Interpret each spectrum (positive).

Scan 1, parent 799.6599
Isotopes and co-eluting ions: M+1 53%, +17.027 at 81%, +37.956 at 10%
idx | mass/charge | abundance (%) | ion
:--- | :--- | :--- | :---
1 | 184.071 | 100.0 | C5H15NO4P+
2 | 124.998 | 19.9 | 
3 | 185.073 | 3.9 | 
4 | 104.106 | 2.0 | 
-> Lipid: SM 41:2;O2 (C46H91N2O6P, [M+H]+). Observed at 731 s. Energy setting: 62.

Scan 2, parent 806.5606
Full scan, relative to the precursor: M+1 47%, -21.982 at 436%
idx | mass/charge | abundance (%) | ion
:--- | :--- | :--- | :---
1 | 184.071 | 100.0 | C5H15NO4P+
2 | 124.997 | 23.6 | 
3 | 186.076 | 11.8 | 
4 | 185.075 | 10.2 | 
5 | 166.060 | 9.2 | 
6 | 146.980 | 7.7 | 
7 | 137.131 | 3.5 | 
8 | 163.015 | 2.5 | 
9 | 162.946 | 2.4 | 
-> C46H81NO8P+; most likely C46H80NO8P as [M+H]+. No structure assigned. Likely class: Glycerophospholipids. Observed at 727 s. Energy setting: 62.

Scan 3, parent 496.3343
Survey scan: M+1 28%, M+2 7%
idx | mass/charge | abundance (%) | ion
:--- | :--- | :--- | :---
1 | 184.071 | 100.0 | C5H15NO4P+
2 | 104.105 | 68.2 | 
3 | 124.998 | 13.8 | C2H6O4P+
4 | 166.061 | 7.0 | C5H13NO3P+
5 | 105.109 | 3.1 | 
6 | 313.270 | 2.1 | 
-> [M+H]+ of LPC 16:0, C24H50NO7P (rule-based lipid annotation). Branching and the place of the chain on the backbone are not determined. Observed at 727 s. Energy setting: 37.

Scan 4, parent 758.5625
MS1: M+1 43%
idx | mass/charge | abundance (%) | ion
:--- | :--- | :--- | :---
1 | 184.071 | 100.0 | C5H15NO4P+
2 | 124.997 | 16.7 | 
3 | 185.074 | 3.1 | 
4 | 104.103 | 2.2 | 
-> PC 34:2, C42H80NO8P, [M+H]+; phosphatidylcholine by its class-specific fragments. Sum composition; the individual chains are not resolved. Observed at 731 s. Energy setting: 58.

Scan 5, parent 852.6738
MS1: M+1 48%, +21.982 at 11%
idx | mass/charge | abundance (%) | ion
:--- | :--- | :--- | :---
1 | 184.071 | 100.0 | C9H12O4+•
2 | 124.997 | 15.7 | 
3 | 185.072 | 2.7 | 
-> Composition C50H95NO7P+; not identified further. Likely class: Glycerophospholipids. Observed at 734 s. Energy setting: 66.

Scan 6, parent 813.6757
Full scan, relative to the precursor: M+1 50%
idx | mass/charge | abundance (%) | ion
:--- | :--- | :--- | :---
1 | 184.071 | 100.0 | C5H15NO4P+
2 | 124.998 | 19.5 | C2H6O4P+
3 | 185.073 | 2.4 | 
4 | 166.059 | 2.3 | 
-> Fragments are those of a sphingomyelin. Mass fits SM 42:2;O2, C47H93N2O6P, as [M+H]+. Observed at 731 s. Energy setting: 63.

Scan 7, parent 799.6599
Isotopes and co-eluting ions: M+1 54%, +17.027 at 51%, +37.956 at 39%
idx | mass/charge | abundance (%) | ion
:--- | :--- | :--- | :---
1 | 184.070 | 100.0 | 
2 | 124.997 | 22.4 | C4HN2O3+
3 | 185.074 | 5.6 | 
4 | 104.104 | 3.4 | 
-> SM 41:2;O2, C46H91N2O6P, [M+H]+; sphingomyelin by its class-specific fragments. Observed at 721 s. Energy setting: 62.

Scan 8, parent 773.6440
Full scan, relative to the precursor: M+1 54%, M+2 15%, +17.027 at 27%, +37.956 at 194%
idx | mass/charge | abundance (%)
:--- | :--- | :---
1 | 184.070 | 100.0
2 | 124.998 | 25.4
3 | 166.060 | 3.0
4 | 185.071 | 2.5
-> [M+H]+ of SM 39:1;O2, C44H89N2O6P (rule-based lipid annotation). Only the total of carbons and double bonds is known. Observed at 726 s. Energy setting: 59.

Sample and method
Organism or sample type: Homo sapiens
Instrument: Agilent 6550 QTOF
Material: follicular fluid
Method: RPLC positive mode
Sample: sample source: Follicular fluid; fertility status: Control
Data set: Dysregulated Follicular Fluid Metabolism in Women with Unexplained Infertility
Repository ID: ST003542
